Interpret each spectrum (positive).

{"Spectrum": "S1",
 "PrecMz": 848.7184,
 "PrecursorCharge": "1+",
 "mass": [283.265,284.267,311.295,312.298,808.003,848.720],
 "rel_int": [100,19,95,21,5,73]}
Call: C48H98NO10+; most likely C48H94O10 as [M+NH4]+. No structure assigned. Likely class: Glycerolipids. tR 11.8 min.
Structure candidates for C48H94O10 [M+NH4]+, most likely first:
- CCCCCCCCCCCCCCCCCC(=O)OCCOCCOCCOCCOCCOCCOCCOC(=O)CCCCCCCCCCCCCCC (57%)
- none of these (43%)

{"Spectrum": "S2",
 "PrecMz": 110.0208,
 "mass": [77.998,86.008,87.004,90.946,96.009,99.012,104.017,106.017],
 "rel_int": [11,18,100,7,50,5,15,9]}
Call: No annotation. tR 10.6 min.

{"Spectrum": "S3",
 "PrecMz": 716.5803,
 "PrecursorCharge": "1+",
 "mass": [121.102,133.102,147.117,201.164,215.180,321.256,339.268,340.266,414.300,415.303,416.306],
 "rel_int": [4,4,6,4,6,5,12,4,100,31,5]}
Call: The ion is C44H78NO6+. Likely class: Steroids and steroid derivatives. tR 9.0 min.

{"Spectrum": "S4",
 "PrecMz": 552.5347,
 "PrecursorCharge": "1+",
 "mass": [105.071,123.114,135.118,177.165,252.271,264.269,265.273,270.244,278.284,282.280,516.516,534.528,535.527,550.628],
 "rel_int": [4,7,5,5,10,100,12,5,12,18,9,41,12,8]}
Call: Fragments are those of a ceramide. Mass fits Cer 18:1;O2/17:0, C35H69NO3, as [M+H]+. tR 9.0 min.

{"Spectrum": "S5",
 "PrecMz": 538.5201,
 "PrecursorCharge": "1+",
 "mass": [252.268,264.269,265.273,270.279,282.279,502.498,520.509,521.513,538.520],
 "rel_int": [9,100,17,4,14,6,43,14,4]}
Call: Assigned ions: 282.279 C18H36NO+, 270.279 C17H36NO+, 264.269 C18H34N+. Head-group and chain ions give ceramide: Cer 18:1;O2/16:0, C34H67NO3, [M+H]+. tR 8.8 min.

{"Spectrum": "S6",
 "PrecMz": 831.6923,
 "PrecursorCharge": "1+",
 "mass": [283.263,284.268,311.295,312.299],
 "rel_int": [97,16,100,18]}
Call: The ion is C48H95O10+. This ion alone may not settle the call. tR 11.8 min.

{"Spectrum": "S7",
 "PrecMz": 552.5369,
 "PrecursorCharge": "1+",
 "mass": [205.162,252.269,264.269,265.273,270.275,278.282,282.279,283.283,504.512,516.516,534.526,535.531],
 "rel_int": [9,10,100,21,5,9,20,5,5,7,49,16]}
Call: [M+H]+ of Cer 18:1;O2/17:0, C35H69NO3 (rule-based lipid annotation). Double-bond positions are not determined. tR 9.0 min.

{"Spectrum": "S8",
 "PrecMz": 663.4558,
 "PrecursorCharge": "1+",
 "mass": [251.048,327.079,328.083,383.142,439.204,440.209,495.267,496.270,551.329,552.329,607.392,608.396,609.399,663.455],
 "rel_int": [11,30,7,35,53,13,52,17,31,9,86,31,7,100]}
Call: Fragments: 607.392 C38H56O4P+, 551.329 C34H48O4P+, 495.267 C30H40O4P+, 439.204 C26H32O4P+, 383.142 C22H24O4P+, 327.079 C18H16O4P+. Neutral formula C42H63O4P ([M+H]+); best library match Tris(2,4-di-tert-butylphenyl)phosphate, SMILES CC(C)(C)c1ccc(OP(=O)(Oc2ccc(C(C)(C)C)cc2C(C)(C)C)Oc2ccc(C(C)(C)C)cc2C(C)(C)C)c(C(C)(C)C)c1. Belongs to Organic acids and derivatives > Organic phosphoric acids and derivatives. tR 9.2 min.

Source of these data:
Species: Homo sapiens
Acquired on: maXis
Study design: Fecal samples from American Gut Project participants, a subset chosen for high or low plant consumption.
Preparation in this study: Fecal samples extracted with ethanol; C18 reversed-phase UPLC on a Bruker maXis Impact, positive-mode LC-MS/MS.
Sample metadata: material: feces; extract: ethanol; method: C18 RP-UPLC, Bruker maXis Impact, positive mode
Data set: AGP high/low plant consumption subset
